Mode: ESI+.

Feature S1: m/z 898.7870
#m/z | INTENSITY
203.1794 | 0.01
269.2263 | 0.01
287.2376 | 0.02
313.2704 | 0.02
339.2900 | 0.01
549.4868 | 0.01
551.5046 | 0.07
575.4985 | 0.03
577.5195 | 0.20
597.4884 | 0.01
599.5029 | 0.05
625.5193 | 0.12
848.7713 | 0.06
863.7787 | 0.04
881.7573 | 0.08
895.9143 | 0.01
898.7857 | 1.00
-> Ion formula C57H104NO6+; adduct and structure open. Confidence 1.00. Eluted at 619 s.
Fragment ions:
  203.1794 C15H23+
  269.2263 C20H29+
  287.2376 C20H31O+
  339.2900 C21H39O3+
  549.4868 C35H65O4+
  551.5046 C35H67O4+
  577.5195 C37H69O4+
  599.5029 C39H67O4+
  625.5193 C41H69O4+
  848.7713 C53H102NO6+ loss of C4H2
  863.7787 C57H101NO4+•
  881.7573 C57H101O6+ loss of NH3
  898.7857 C57H104NO6+ (precursor)

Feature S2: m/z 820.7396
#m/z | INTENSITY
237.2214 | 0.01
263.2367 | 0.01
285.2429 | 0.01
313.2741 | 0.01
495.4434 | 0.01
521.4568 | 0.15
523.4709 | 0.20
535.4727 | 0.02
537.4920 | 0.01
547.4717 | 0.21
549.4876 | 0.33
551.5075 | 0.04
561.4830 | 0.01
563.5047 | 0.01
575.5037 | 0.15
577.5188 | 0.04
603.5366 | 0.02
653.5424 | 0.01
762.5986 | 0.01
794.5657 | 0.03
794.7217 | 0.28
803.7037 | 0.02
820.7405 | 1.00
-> Ion formula C51H98NO6+; adduct and structure open. Confidence 1.00. Eluted at 606 s.
Fragment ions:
  495.4434 C31H59O4+
  521.4568 C33H61O4+
  523.4709 C33H63O4+
  535.4727 C34H63O4+
  547.4717 C35H63O4+
  549.4876 C35H65O4+
  551.5075 C35H67O4+
  563.5047 C36H67O4+
  575.5037 C37H67O4+
  577.5188 C37H69O4+
  603.5366 C39H71O4+
  794.7217 C49H96NO6+ loss of C2H2
  820.7405 C51H98NO6+ (precursor)

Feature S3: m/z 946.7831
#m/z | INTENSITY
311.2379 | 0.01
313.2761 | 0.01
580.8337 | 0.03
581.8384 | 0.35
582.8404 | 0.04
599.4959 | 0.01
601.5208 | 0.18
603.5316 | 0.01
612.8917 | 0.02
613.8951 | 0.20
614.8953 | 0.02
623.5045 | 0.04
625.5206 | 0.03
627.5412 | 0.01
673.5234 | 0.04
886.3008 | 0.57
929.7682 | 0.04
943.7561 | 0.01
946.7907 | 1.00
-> Level 3: TG 58:9 | C61H100O6 | [M+NH4]+. Eluted at 609 s.
Fragment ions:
  601.5208 C39H69O4+
  623.5045 C41H67O4+
  625.5206 C41H69O4+
  673.5234 C45H69O4+
  929.7682 C61H101O6+ loss of NH3
  946.7907 C61H104NO6+ (precursor)

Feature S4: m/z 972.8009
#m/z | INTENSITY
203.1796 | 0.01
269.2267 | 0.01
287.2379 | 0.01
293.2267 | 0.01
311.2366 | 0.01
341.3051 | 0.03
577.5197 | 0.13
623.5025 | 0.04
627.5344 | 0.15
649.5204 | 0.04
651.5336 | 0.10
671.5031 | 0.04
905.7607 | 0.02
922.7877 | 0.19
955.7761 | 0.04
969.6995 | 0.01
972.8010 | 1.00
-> Ion formula C63H106NO6+; adduct and structure open. Class: Glycerolipids. Confidence 1.00. Eluted at 614 s.
Fragment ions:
  203.1796 C15H23+
  269.2267 C20H29+
  287.2379 C20H31O+
  293.2267 C22H29+
  311.2366 C22H31O+
  341.3051 C21H41O3+
  577.5197 C37H69O4+
  623.5025 C41H67O4+
  627.5344 C41H71O4+
  649.5204 C43H69O4+
  651.5336 C43H71O4+
  671.5031 C45H67O4+
  905.7607 C59H101O6+ loss of C4H5N
  922.7877 C59H104NO6+ loss of C4H2
  955.7761 C63H103O6+ loss of NH3
  972.8010 C63H106NO6+ (precursor)

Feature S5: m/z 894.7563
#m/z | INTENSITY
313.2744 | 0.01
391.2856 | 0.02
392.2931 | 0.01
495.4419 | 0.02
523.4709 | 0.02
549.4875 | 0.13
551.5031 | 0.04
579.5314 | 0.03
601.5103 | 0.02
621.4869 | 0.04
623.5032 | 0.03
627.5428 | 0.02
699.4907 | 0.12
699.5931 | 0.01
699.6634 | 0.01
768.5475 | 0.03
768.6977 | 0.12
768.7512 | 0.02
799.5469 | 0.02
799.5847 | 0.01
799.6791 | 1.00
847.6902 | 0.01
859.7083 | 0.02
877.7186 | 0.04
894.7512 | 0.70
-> Ion C57H100NO6+, likely [M+NH4]+ of C57H96O6; structure open. Class: Glycerolipids. Confidence 0.98. Eluted at 604 s.
Fragment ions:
  549.4875 C35H65O4+
  551.5031 C35H67O4+
  768.6977 C51H92O4+•
  799.6791 C51H91O6+ loss of C6H9N
  894.7512 C57H100NO6+ (precursor)

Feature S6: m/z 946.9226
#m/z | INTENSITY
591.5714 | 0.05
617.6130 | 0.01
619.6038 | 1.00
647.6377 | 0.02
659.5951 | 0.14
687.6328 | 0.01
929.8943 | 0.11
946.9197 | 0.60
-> Ion C61H120NO5+, likely [M+NH4]+ of C61H116O5; structure open. Class: Glycerolipids. Confidence 1.00. Eluted at 697 s.
Fragment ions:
  591.5714 C39H75O3+
  619.6038 C41H79O3+
  929.8943 C61H117O5+ loss of NH3
  946.9197 C61H120NO5+ (precursor)

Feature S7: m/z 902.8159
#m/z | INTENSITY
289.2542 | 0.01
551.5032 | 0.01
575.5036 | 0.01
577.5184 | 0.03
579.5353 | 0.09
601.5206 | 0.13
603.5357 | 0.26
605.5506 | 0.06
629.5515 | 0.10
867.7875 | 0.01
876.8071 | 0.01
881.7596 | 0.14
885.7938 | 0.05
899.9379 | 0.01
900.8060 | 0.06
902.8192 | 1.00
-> Ion formula C57H108NO6+; adduct and structure open. Class: Glycerolipids. Confidence 0.99. Eluted at 637 s.
Fragment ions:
  575.5036 C37H67O4+
  577.5184 C37H69O4+
  579.5353 C37H71O4+
  601.5206 C39H69O4+
  603.5357 C39H71O4+
  605.5506 C39H73O4+
  629.5515 C41H73O4+
  867.7875 C57H103O5+ loss of H2O + NH3
  876.8071 C55H106NO6+ loss of C2H2
  885.7938 C57H105O6+ loss of NH3
  902.8192 C57H108NO6+ (precursor)

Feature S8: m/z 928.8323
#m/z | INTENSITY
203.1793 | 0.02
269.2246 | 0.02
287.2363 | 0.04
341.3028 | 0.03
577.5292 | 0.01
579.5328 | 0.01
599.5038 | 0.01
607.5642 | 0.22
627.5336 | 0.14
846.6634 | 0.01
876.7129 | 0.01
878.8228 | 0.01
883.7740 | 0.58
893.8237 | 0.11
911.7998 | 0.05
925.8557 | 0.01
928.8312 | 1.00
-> triacylglycerol; TG 56:4; C59H106O6; [M+NH4]+. Eluted at 645 s.
Fragment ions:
  287.2363 C20H31O+
  607.5642 C39H75O4+
  627.5336 C41H71O4+
  883.7740 C57H103O6+ loss of C2H7N
  893.8237 C59H107NO4+•
  928.8312 C59H110NO6+ (precursor)

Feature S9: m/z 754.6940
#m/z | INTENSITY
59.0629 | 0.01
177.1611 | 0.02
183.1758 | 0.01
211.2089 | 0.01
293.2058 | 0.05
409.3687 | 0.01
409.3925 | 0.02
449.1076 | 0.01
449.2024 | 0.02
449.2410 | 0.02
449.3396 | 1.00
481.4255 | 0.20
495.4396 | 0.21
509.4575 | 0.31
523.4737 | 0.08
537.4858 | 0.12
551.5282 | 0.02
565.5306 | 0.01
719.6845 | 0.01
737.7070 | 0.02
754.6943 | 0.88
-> triacylglycerol; TG 43:0; C46H88O6; [M+NH4]+. Eluted at 591 s.
Fragment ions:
  481.4255 C30H57O4+
  495.4396 C31H59O4+
  509.4575 C32H61O4+
  523.4737 C33H63O4+
  537.4858 C34H65O4+
  754.6943 C46H92NO6+ (precursor)

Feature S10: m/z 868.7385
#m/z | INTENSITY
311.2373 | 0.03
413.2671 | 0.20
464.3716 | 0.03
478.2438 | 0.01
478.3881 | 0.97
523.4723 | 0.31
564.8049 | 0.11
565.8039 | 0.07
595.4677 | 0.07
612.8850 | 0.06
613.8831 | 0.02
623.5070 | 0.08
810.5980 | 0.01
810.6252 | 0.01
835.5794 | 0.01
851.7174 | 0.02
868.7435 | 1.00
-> Ion formula C55H98NO6+; adduct and structure open. Class: Glycerolipids. Confidence 1.00. Eluted at 601 s.
Fragment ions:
  413.2671 C26H37O4+
  478.3881 C29H52NO4+
  523.4723 C33H63O4+
  623.5070 C41H67O4+
  868.7435 C55H98NO6+ (precursor)

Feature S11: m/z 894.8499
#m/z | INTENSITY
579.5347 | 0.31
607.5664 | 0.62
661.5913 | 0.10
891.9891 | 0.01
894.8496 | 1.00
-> Ion C56H112NO6+, likely [M+NH4]+ of C56H108O6; structure open. Class: Glycerolipids. Confidence 0.98. Eluted at 667 s.
Fragment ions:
  579.5347 C37H71O4+
  607.5664 C39H75O4+
  894.8496 C56H112NO6+ (precursor)

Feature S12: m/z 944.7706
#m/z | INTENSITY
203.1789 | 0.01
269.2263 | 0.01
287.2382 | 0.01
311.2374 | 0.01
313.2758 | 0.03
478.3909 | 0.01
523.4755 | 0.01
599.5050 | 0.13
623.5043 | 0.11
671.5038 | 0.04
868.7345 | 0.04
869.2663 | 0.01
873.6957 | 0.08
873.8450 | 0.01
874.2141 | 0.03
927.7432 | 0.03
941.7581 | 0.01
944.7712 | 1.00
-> [M+NH4]+ of TG 58:10, C61H98O6 (rule-based lipid annotation). Eluted at 601 s.
Fragment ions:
  203.1789 C15H23+
  269.2263 C20H29+
  287.2382 C20H31O+
  311.2374 C22H31O+
  313.2758 C19H37O3+
  478.3909 C29H52NO4+
  523.4755 C33H63O4+
  599.5050 C39H67O4+
  623.5043 C41H67O4+
  671.5038 C45H67O4+
  868.7345 C59H96O4+•
  873.6957 C57H93O6+ loss of C4H9N
  927.7432 C61H99O6+ loss of NH3
  944.7712 C61H102NO6+ (precursor)

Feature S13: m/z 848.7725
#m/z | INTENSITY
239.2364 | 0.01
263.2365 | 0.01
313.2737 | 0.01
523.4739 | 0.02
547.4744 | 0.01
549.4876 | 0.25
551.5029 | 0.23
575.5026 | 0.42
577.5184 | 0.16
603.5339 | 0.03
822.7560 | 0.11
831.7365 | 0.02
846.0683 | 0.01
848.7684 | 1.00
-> Ion formula C53H102NO6+; adduct and structure open. Class: Glycerolipids. Confidence 1.00. Eluted at 619 s.
Fragment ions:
  523.4739 C33H63O4+
  549.4876 C35H65O4+
  551.5029 C35H67O4+
  575.5026 C37H67O4+
  577.5184 C37H69O4+
  603.5339 C39H71O4+
  822.7560 C51H100NO6+ loss of C2H2
  848.7684 C53H102NO6+ (precursor)

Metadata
Source: Mus musculus
Material: retinal tissue
Sex: female
Time: 1 year old
Method: QTOF positive mode
Dataset: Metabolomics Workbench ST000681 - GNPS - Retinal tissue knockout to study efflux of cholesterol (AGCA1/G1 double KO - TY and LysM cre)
